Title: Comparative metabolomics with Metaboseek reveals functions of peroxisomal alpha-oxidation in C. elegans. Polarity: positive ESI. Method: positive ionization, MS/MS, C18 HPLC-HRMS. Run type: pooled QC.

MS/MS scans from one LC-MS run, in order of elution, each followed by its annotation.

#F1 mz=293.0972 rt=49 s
Very strong (above 50% of base peak): 160.060 [C6H10NO4+]
Strong (20-50%): 132.065 [C5H10NO3+]
Medium (5-20%): 114.055 [C5H8NO2+], 293.097 [C10H17N2O8+ precursor]
Weak (below 5%): 86.060 [C4H8NO+], 88.039 [C3H6NO2+], 247.092 [C9H15N2O6+ (CH2O2 lost)]
-> Level 2: EDTA | C10H16N2O8 | [M+H]+ | C(C(=O)O)N(CCN(CC(=O)O)CC(=O)O)CC(=O)O A positional isomer or stereoisomer could give the same spectrum.

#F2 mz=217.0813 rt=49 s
Very strong (above 50% of base peak): 102.055 [C4H8NO2+], 189.086 [C7H13N2O4+ (CO lost)]
Strong (20-50%): 143.081 [C6H11N2O2+ (C2H2O3 lost)]
Medium (5-20%): 56.050 [C3H6N+], 58.066 [C3H8N+], 70.065 [C4H8N+], 171.076 [C7H11N2O3+ (CH2O2 lost)], 217.081 [C8H13N2O5+ precursor]
Weak (below 5%): 90.055, 114.055, 130.073, 145.097 [C6H13N2O2+ (C2O3 lost)], 199.071
-> Likely formula C8H12N2O5 ([M+H]+, ion C8H13N2O5+). Likely class: Carboxylic acids and derivatives. Estimated probability 0.88.
Structure candidates, most likely first: 2-[4-(carboxymethyl)-3-oxopiperazin-1-yl]acetic acid, O=C(O)CN1CCN(CC(=O)O)C(=O)C1 as [M+H]+ 0.19; Ethylenediaminetriacetic acid, O=C(O)CNCCN(CC(=O)O)CC(=O)O as [M+H-H2O]+ 0.13; CC(C(=O)O)N1CC(C(=O)O)NCC1=O as [M+H]+ (in silico) 0.03; something else 0.65

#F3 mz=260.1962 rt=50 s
Very strong (above 50% of base peak): 100.076 [C5H10NO+], 144.102 [C7H14NO2+], 171.149 [C9H19N2O+ (C3H7NO2 lost)], 260.196 [C12H26N3O3+ precursor]
Strong (20-50%): 84.081 [C5H10N+], 130.086 [C6H12NO2+]
Medium (5-20%): 86.096 [C5H12N+], 114.091 [C6H12NO+]
Weak (below 5%): 70.065 [C4H8N+], 72.081 [C4H10N+], 112.112 [C7H14N+], 117.102, 129.102 [C6H13N2O+], 147.113 [C6H15N2O2+]
-> Likely formula C12H25N3O3 ([M+H]+, ion C12H26N3O3+). Likely class: Carboxylic acids and derivatives. Estimated probability 0.95.
Structure candidates for C12H25N3O3 [M+H]+, most likely first: CC(=O)NCCCNCCCCNCCC(=O)O (in silico) 0.22; something else 0.78

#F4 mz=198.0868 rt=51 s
Very strong (above 50% of base peak): 110.071 [C5H8N3+ histidine immonium]
Strong (20-50%): 152.081 [C7H10N3O+ (CH2O2 lost)], 156.076 [C6H10N3O2+ (C2H2O lost)]
Medium (5-20%): 95.060 [C5H7N2+], 180.076 [C8H10N3O2+ (H2O lost)], 198.087 [C8H12N3O3+ precursor]
-> Level 2: N-Acetylhistidine | C8H11N3O3 | [M+H]+ | CC(=O)NC(Cc1cnc[nH]1)C(=O)O Isomers are not excluded.

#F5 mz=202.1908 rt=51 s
Very strong (above 50% of base peak): 185.164 [C10H21N2O+ (NH3 lost)], 202.191 [C10H24N3O+ precursor]
Strong (20-50%): 72.081 [C4H10N+], 86.096, 100.076 [C5H10NO+], 114.091 [C6H12NO+ (C4H12N2 lost)], 128.107 [C7H14NO+ (C3H10N2 lost)]
Medium (5-20%): 58.066 [C3H8N+], 112.112 [C7H14N+ (C3H10N2O lost)], 145.133 [C7H17N2O+ (C3H7N lost)], 184.079
Weak (below 5%): 84.081 [C5H10N+], 86.060 [C4H8NO+], 131.118 [C6H15N2O+ (C4H9N lost)]
-> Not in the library, but it fragments like 3-hydroxypropionyl spermidine (NCCCNCCCCNC(=O)CCO) offset by -15.9949 = -O. That gives C10H23N3O ([M+H]+). Suggests one oxygen fewer (a deoxy form). The link is tentative.

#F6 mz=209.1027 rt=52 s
Very strong (above 50% of base peak): 209.103 [C9H13N4O2+ precursor]
Strong (20-50%): 110.071 [C5H8N3+ (C4H5NO2 lost)], 125.034 [C5H5N2O2+ (C4H8N2 lost)], 136.087 [C7H10N3+ (C2H3NO2 lost)], 181.108 [C8H13N4O+ (CO lost)]
Medium (5-20%): 86.097, 163.050 [C8H7N2O2+ (CH6N2 lost)], 164.081 [C8H10N3O+ (CH3NO lost)], 166.061 [C7H8N3O2+ (C2H5N lost)], 167.045, 191.045, 192.076 [C9H10N3O2+ (NH3 lost)]
Weak (below 5%): 82.053, 139.050 [C6H7N2O2+ (C3H6N2 lost)]
-> Composition C9H13N4O2+; not identified further. Estimated probability 1.00.

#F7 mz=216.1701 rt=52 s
Very strong (above 50% of base peak): 100.076 [C5H10NO+], 216.170 [C10H22N3O2+ precursor]
Medium (5-20%): 86.060 [C4H8NO+], 114.091 [C6H12NO+], 199.144 [C10H19N2O2+ (NH3 lost)]
Weak (below 5%): 72.045, 72.081, 131.118 [C6H15N2O+ (C4H7NO lost)], 171.149, 188.175 [C9H22N3O+ (CO lost)], 198.160, 199.071
-> Composition C10H22N3O2+; not identified further. Estimated probability 0.97.

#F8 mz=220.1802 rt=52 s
Very strong (above 50% of base peak): 137.107 [C8H13N2+ (C5H9N lost)], 220.180 [C13H22N3+ precursor]
Medium (5-20%): 72.081 [C4H10N+], 84.081 [C5H10N+]
Weak (below 5%): 73.084
-> Likely formula C13H21N3 ([M+H]+, ion C13H22N3+). Estimated probability 0.93.

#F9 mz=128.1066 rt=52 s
Very strong (above 50% of base peak): 69.070 [C5H9+ (C2H5NO lost)], 86.097 [C5H12N+ (C2H2O lost)]
Strong (20-50%): 60.045 [C2H6NO+ (C5H8 lost)], 128.107 [C7H14NO+ precursor]
Medium (5-20%): 72.045 [C3H6NO+ (C4H8 lost)]
Weak (below 5%): 76.058, 89.907, 112.073
-> Composition C7H14NO+; not identified further. Possibly formed in the source. Estimated probability 0.99.

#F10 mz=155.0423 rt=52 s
Very strong (above 50% of base peak): 112.037 [C3H7NNaO2+ (HNCO lost)], 155.042 [C4H8N2NaO3+ precursor]
Medium (5-20%): 68.050 [C4H6N+ (H2NNaO3 lost)], 84.044 [C4H6NO+ (H2NNaO2 lost)], 138.016 [C4H5NNaO3+ (NH3 lost)]
Weak (below 5%): 70.065, 93.933, 96.044, 113.034 [C4H5N2O2+ (H3NaO lost)], 127.086, 135.076, 137.071, 138.091, 149.107
-> Likely formula C4H8N2O3 ([M+Na]+, ion C4H8N2NaO3+). Estimated probability 0.98.
Structure candidates for C4H8N2O3 [M+Na]+, most likely first: 2-(carbamoylamino)propanoic acid, CC(NC(N)=O)C(=O)O 0.12; something else 0.88

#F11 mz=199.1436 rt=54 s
Very strong (above 50% of base peak): 136.112 [C9H14N+ (CH5NO2 lost)], 153.138 [C9H17N2+ (CH2O2 lost)], 181.133 [C10H17N2O+ (H2O lost)], 199.144 [C10H19N2O2+ precursor]
Strong (20-50%): 84.081 [C5H10N+]
Medium (5-20%): 70.065 [C4H8N+], 99.044 [C5H7O2+], 100.076 [C5H10NO+ (C5H9NO lost)]
Weak (below 5%): 57.034, 69.034 [C4H5O+], 71.049 [C4H7O+], 81.034 [C5H5O+], 96.081 [C6H10N+], 164.107 [C10H14NO+ (H2O + NH3 lost)]
-> Composition C10H19N2O2+; not identified further. Likely class: Carboxylic acids and derivatives. Estimated probability 1.00.

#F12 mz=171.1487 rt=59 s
Very strong (above 50% of base peak): 100.076 [C5H10NO+ (C4H9N lost)], 171.149 [C9H19N2O+ precursor]
Medium (5-20%): 72.081 [C4H10N+ (C5H9NO lost)], 112.112 [C7H14N+ (C2H5NO lost)], 114.091 [C6H12NO+ (C3H7N lost)], 153.074
Weak (below 5%): 58.066, 72.045 [C3H6NO+ (C6H13N lost)], 84.081 [C5H10N+ (C4H9NO lost)], 89.071, 135.063, 153.101
-> Composition C9H19N2O+; not identified further. Estimated probability 1.00.
Structure candidates for C9H18N2O [M+H]+, most likely first: N-(3-pyrrolidin-1-ylpropyl)acetamide, CC(=O)NCCCN1CCCC1 (in silico) 0.11; something else 0.89

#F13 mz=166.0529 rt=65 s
Very strong (above 50% of base peak): 74.024 [C2H4NO2+ (C3H8OS lost)]
Strong (20-50%): 56.050 [C3H6N+], 75.027
Medium (5-20%): 102.055 [C4H8NO2+ (CH4OS lost)], 149.027 [C5H9O3S+ (NH3 lost)], 149.045
Weak (below 5%): 74.060 [C3H8NO+ (C2H4O2S lost)], 86.097, 120.080, 124.050, 142.061, 149.107
-> Neutral formula C5H11NO3S ([M+H]+); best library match Methionine sulfoxide, SMILES CS(=O)CCC(N)C(=O)O.

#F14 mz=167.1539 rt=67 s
Very strong (above 50% of base peak): 150.128 [C10H16N+ (NH3 lost)], 167.154 [C10H19N2+ precursor]
Strong (20-50%): 84.081 [C5H10N+ (C5H9N lost)], 100.076, 138.127 [C9H16N+ (CH3N lost)], 139.098
Medium (5-20%): 70.065 [C4H8N+ (C6H11N lost)], 81.045 [C4H5N2+ (C6H14 lost)], 122.071
Weak (below 5%): 72.081 [C4H10N+ (C6H9N lost)], 82.065 [C5H8N+ (C5H11N lost)], 96.081 [C6H10N+ (C4H9N lost)], 122.096 [C8H12N+ (C2H7N lost)], 133.101
-> Composition C10H19N2+; not identified further. Estimated probability 0.93.

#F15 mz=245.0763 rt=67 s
Very strong (above 50% of base peak): 125.034 [C5H5N2O2+], 155.045 [C6H7N2O3+ (C3H6O3 lost)], 191.045 [C9H7N2O3+ (3 H2O lost)], 209.055 [C9H9N2O4+ (2 H2O lost)]
Strong (20-50%): 167.045 [C7H7N2O3+ (C2H6O3 lost)], 179.045 [C8H7N2O3+ (CH6O3 lost)]
Medium (5-20%): 70.065, 120.044 [C7H6NO+], 139.050 [C6H7N2O2+], 148.039 [C8H6NO2+ (CH7NO4 lost)], 151.050 [C7H7N2O2+ (C2H6O4 lost)], 163.050 [C8H7N2O2+ (CH6O4 lost)], 166.049 [C8H8NO3+ (CH5NO3 lost)], 245.076 [C9H13N2O6+ precursor]
-> Pseudouridine, C9H12N2O6, [M+H]+, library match (level 2). SMILES OCC1OC(c2cnc(O)nc2O)C(O)C1O Stereochemistry is not determined.

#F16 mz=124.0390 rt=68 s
Very strong (above 50% of base peak): 124.039 [C6H6NO2+ precursor]
Strong (20-50%): 80.050 [C5H6N+ (CO2 lost)]
Medium (5-20%): 78.034 [C5H4N+ (CH2O2 lost)], 96.044 [C5H6NO+ (CO lost)]
Weak (below 5%): 53.039 [C4H5+ (C2HNO2 lost)], 68.050 [C4H6N+ (C2O2 lost)], 106.029
-> nicotinic acid, C6H5NO2, [M+H]+, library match (level 2). SMILES O=C(O)c1cccnc1 Alternative with the same formula: Isonicotinic acid (O=C(O)c1ccncc1).

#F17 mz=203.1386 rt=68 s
Very strong (above 50% of base peak): 100.076 [C5H10NO+]
Strong (20-50%): 114.091 [C6H12NO+ (C3H7NO2 lost)], 143.118 [C7H15N2O+ (C2H4O2 lost)], 203.139 [C9H19N2O3+ precursor]
Medium (5-20%): 84.081 [C5H10N+], 126.091 [C7H12NO+ (C2H7NO2 lost)]
Weak (below 5%): 72.045, 72.081, 116.070 [C5H10NO2+ (C4H9NO lost)], 125.107, 144.102, 185.128, 186.112
-> Composition C9H19N2O3+; not identified further. Estimated probability 0.92.

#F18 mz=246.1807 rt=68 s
Very strong (above 50% of base peak): 84.081 [C5H10N+]
Strong (20-50%): 129.102 [C6H13N2O+]
Medium (5-20%): 72.081 [C4H10N+], 101.107 [C5H13N2+], 130.050 [C5H8NO3+], 147.076 [C5H11N2O3+ (C6H13N lost)], 147.113 [C6H15N2O2+ (C5H9NO lost)], 229.154 [C11H21N2O3+ (NH3 lost)], 246.181 [C11H24N3O3+ precursor]
Weak (below 5%): 130.086
-> Likely formula C11H23N3O3 ([M+H]+, ion C11H24N3O3+). Estimated probability 0.97.
Structure candidates for C11H23N3O3 [M+H]+, most likely first: Lysylvaline, CC(C)C(NC(=O)C(N)CCCCN)C(=O)O 0.30; Valyllysine, CC(C)C(N)C(=O)NC(CCCCN)C(=O)O 0.05; something else 0.65

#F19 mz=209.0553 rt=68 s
Very strong (above 50% of base peak): 125.034 [C5H5N2O2+ (C4H4O2 lost)]
Strong (20-50%): 163.050 [C8H7N2O2+ (CH2O2 lost)], 167.045 [C7H7N2O3+ (C2H2O lost)], 191.045 [C9H7N2O3+ (H2O lost)], 209.055 [C9H9N2O4+ precursor]
Medium (5-20%): 82.029 [C4H4NO+], 100.039 [C4H6NO2+], 120.044 [C7H6NO+ (C2H3NO3 lost)], 139.050 [C6H7N2O2+ (C3H2O2 lost)], 148.039 [C8H6NO2+ (CH3NO2 lost)], 166.050 [C8H8NO3+ (HNCO lost)]
Weak (below 5%): 92.050, 153.066, 181.060
-> Composition C9H9N2O4+; not identified further. Estimated probability 0.99. Co-elutes with F15, which gives this ion as a fragment: possibly formed in the source.

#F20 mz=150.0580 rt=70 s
Very strong (above 50% of base peak): 56.050 [C3H6N+ (C2H6O2S lost)], 104.053 [C4H10NS+ (CH2O2 lost)]
Strong (20-50%): 61.011 [C2H5S+ (C3H7NO2 lost)], 133.032 [C5H9O2S+ (NH3 lost)]
Medium (5-20%): 74.060 [C3H8NO+ (C2H4OS lost)], 87.026 [C4H7S+ (CH5NO2 lost)], 102.055 [C4H8NO2+ (CH4S lost)]
Weak (below 5%): 74.024 [C2H4NO2+ (C3H8S lost)], 84.045 [C4H6NO+ (CH6OS lost)], 85.029 [C4H5O2+ (CH7NS lost)], 150.055, 150.058 [C5H12NO2S+ precursor]
-> Level 2: Methionine | C5H11NO2S | [M+H]+ | CSCCC(N)C(=O)O

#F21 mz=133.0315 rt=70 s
Very strong (above 50% of base peak): 61.011 [C2H5S+ (C3H4O2 lost)], 87.026 [C4H7S+ (CH2O2 lost)]
Medium (5-20%): 53.039 [C4H5+ (CH4O2S lost)], 57.034 [C3H5O+ (C2H4OS lost)], 58.995 [C2H3S+ (C3H6O2 lost)], 82.936, 85.011 [C4H5S+ (CH4O2 lost)], 85.029 [C4H5O2+ (CH4S lost)], 88.970 [C2HO2S+ (C3H8 lost)], 133.031 [C5H9O2S+ precursor]
-> Likely formula C5H8O2S ([M+H]+, ion C5H9O2S+). Estimated probability 0.92.
Structure candidates for C5H8O2S [M+H]+, most likely first: 3-methylsulfanyloxolan-2-one, CSC1CCOC1=O 0.42; something else 0.58

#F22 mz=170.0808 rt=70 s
Very strong (above 50% of base peak): 152.070 [C8H10NO2+ (H2O lost)]
Medium (5-20%): 134.060 [C8H8NO+ (2 H2O lost)], 170.081 [C8H12NO3+ precursor]
Weak (below 5%): 128.070
-> Best structure, with high confidence: pyridoxine, Cc1ncc(CO)c(CO)c1O (C8H11NO3, [M+H]+). Estimated probability 0.90.
Structure candidates for C8H11NO3 [M+H]+, most likely first: pyridoxine, Cc1ncc(CO)c(CO)c1O 0.90; something else 0.10

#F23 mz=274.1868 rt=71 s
Very strong (above 50% of base peak): 274.186 [C11H24N5O3+ precursor]
Strong (20-50%): 60.056, 70.065 [C4H8N+], 175.118 [C6H15N4O2+ (C5H9NO lost)]
Medium (5-20%): 72.081 [C4H10N+], 86.096 [C5H12N+], 112.087 [C5H10N3+], 215.138 [C10H19N2O3+ (CH5N3 lost)], 257.160 [C11H21N4O3+ (NH3 lost)]
Weak (below 5%): 142.097 [C6H12N3O+], 157.108 [C6H13N4O+], 158.092 [C6H12N3O2+], 171.149 [C9H19N2O+], 214.154 [C10H20N3O2+ (CH4N2O lost)]
-> Likely formula C11H23N5O3 ([M+H]+, ion C11H24N5O3+). Likely class: Carboxylic acids and derivatives. Estimated probability 0.97.
Structure candidates for C11H23N5O3 [M+H]+, most likely first: Arg-Val, CC(C)C(NC(=O)C(N)CCCNC(=N)N)C(=O)O 0.20; something else 0.80

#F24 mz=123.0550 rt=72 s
Very strong (above 50% of base peak): 80.050 [C5H6N+ (HNCO lost)], 123.055 [C6H7N2O+ precursor]
Medium (5-20%): 81.045, 82.053, 96.044 [C5H6NO+ (HCN lost)]
Weak (below 5%): 53.039 [C4H5+ (C2H2N2O lost)], 64.985, 75.898, 78.034 [C5H4N+ (CH3NO lost)], 95.061, 106.029 [C6H4NO+ (NH3 lost)], 109.032
-> C6H6N2O, seen as [M+H]+. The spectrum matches Nicotinamide, NC(=O)c1cccnc1 (MSI level 2). The isomer Isonicotinamide (NC(=O)c1ccncc1) fits about as well.

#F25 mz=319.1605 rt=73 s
Very strong (above 50% of base peak): 186.123 [C8H16N3O2+]
Strong (20-50%): 72.081 [C4H10N+], 110.071 [C5H8N3+], 214.118 [C9H16N3O3+]
Medium (5-20%): 88.039 [C3H6NO2+], 127.087 [C6H11N2O+], 141.102 [C7H13N2O+], 169.097 [C8H13N2O2+], 285.108
Weak (below 5%): 87.056 [C3H7N2O+], 135.078, 152.070 [C8H10NO2+], 301.129, 301.149 [C12H21N4O5+ (H2O lost)]
-> Likely formula C12H22N4O6 ([M+H]+, ion C12H23N4O6+). Estimated probability 0.99.
Structure candidates for C12H22N4O6 [M+H]+, most likely first: Asn-Val-Ser, CC(C)C(NC(=O)C(N)CC(N)=O)C(=O)NC(CO)C(=O)O 0.44; something else 0.56

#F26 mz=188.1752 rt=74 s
Very strong (above 50% of base peak): 72.081 [C4H10N+], 114.091 [C6H12NO+ (C3H10N2 lost)], 171.149 [C9H19N2O+ (NH3 lost)], 188.175 [C9H22N3O+ precursor]
Strong (20-50%): 58.066 [C3H8N+], 70.065 [C4H8N+], 100.076 [C5H10NO+ (C4H12N2 lost)]
Medium (5-20%): 84.081 [C5H10N+], 112.112 [C7H14N+ (C2H8N2O lost)], 117.074, 117.102 [C5H13N2O+ (C4H9N lost)], 131.118 [C6H15N2O+ (C3H7N lost)]
Weak (below 5%): 86.096, 116.070
-> Best structure, with high confidence: N8-Acetylspermidine, CC(=O)NCCCCNCCCN (C9H21N3O, [M+H]+). Estimated probability 0.94.
Structure candidates for C9H21N3O [M+H]+, most likely first: N8-Acetylspermidine, CC(=O)NCCCCNCCCN 0.94; something else 0.06

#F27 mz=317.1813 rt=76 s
Very strong (above 50% of base peak): 147.076 [C5H11N2O3+]
Strong (20-50%): 84.081 [C5H10N+], 129.102 [C6H13N2O+], 130.050 [C5H8NO3+], 143.118 [C7H15N2O+]
Medium (5-20%): 72.081 [C4H10N+], 84.044 [C4H6NO+], 171.112 [C8H15N2O2+]
Weak (below 5%): 86.097, 93.900, 101.071 [C4H9N2O+], 204.133, 228.169, 317.181 [C13H25N4O5+ precursor]
-> Likely formula C13H24N4O5 ([M+H]+, ion C13H25N4O5+). Estimated probability 0.96.
Structure candidates for C13H24N4O5 [M+H]+, most likely first: Gly-Leu-Gln, CC(C)CC(NC(=O)CN)C(=O)NC(CCC(N)=O)C(=O)O 0.17; Gly-Ile-Gln, CCC(C)C(NC(=O)CN)C(=O)NC(CCC(N)=O)C(=O)O 0.12; something else 0.71

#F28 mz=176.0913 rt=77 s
Very strong (above 50% of base peak): 70.065 [C4H8N+], 88.076 [C4H10NO+ (C3H4O3 lost)], 116.070 [C5H10NO2+ (C2H4O2 lost)]
Strong (20-50%): 74.024 [C2H4NO2+]
Medium (5-20%): 58.066 [C3H8N+], 98.060 [C5H8NO+ (C2H6O3 lost)], 134.081 [C5H12NO3+ (C2H2O lost)], 176.091 [C7H14NO4+ precursor]
Weak (below 5%): 60.056, 71.069, 72.081, 73.084, 99.044
-> Likely formula C7H13NO4 ([M+H]+, ion C7H14NO4+). Estimated probability 0.99.
Structure candidates for C7H13NO4 [M+H]+, most likely first: CC(=O)OCC(C)C(N)C(=O)O (in silico) 0.08; (3-amino-1-formyloxybutan-2-yl) acetate, CC(=O)OC(COC=O)C(C)N 0.03; something else 0.89

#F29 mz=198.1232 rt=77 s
Very strong (above 50% of base peak): 84.081 [C5H10N+]
Strong (20-50%): 139.086 [C7H11N2O+ (C2H5NO lost)]
Medium (5-20%): 87.055 [C3H7N2O+], 181.097 [C9H13N2O2+ (NH3 lost)], 198.123 [C9H16N3O2+ precursor]
-> Composition C9H16N3O2+; not identified further. Estimated probability 0.99.

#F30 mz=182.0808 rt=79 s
Very strong (above 50% of base peak): 136.075 [C8H10NO+ (CH2O2 lost)]
Strong (20-50%): 119.049 [C8H7O+ (CH5NO2 lost)], 123.044 [C7H7O2+ (C2H5NO lost)], 165.054 [C9H9O3+ (NH3 lost)]
Medium (5-20%): 91.054 [C7H7+ (C2H5NO3 lost)], 147.044 [C9H7O2+ (H2O + NH3 lost)]
Weak (below 5%): 82.037, 101.055, 182.081 [C9H12NO3+ precursor]
-> [M+H]+, C9H11NO3, NC(Cc1ccc(O)cc1)C(=O)O, Tyrosine [level 2]

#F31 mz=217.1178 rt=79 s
Very strong (above 50% of base peak): 116.070 [C5H10NO2+]
Strong (20-50%): 74.060 [C3H8NO+]
Medium (5-20%): 70.065 [C4H8N+ pyrrolinium (proline/pyrrolidine immonium)], 217.118 [C9H17N2O4+ precursor]
Weak (below 5%): 56.050 [C3H6N+], 199.107 [C9H15N2O3+ (H2O lost)]
-> Putatively H-thr-pro-oh (C9H16N2O4, [M+H]+): CC(O)C(N)C(=O)N1CCCC1C(=O)O

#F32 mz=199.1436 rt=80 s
Very strong (above 50% of base peak): 136.112 [C9H14N+ (CH5NO2 lost)], 153.138 [C9H17N2+ (CH2O2 lost)], 181.133 [C10H17N2O+ (H2O lost)], 199.144 [C10H19N2O2+ precursor]
Strong (20-50%): 84.081 [C5H10N+], 99.044 [C5H7O2+]
Medium (5-20%): 57.034 [C3H5O+], 69.034 [C4H5O+], 70.065 [C4H8N+], 71.050 [C4H7O+], 81.034 [C5H5O+], 117.054, 181.052
Weak (below 5%): 164.107 [C10H14NO+ (H2O + NH3 lost)]
-> Composition C10H19N2O2+; not identified further. Estimated probability 1.00.

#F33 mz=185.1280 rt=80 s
Very strong (above 50% of base peak): 84.081 [C5H10N+]
Strong (20-50%): 74.060 [C3H8NO+], 185.128 [C9H17N2O2+ precursor]
Medium (5-20%): 56.050 [C3H6N+]
Weak (below 5%): 139.086 [C7H11N2O+ (C2H6O lost)]
-> Composition C9H17N2O2+; not identified further. Estimated probability 1.00.
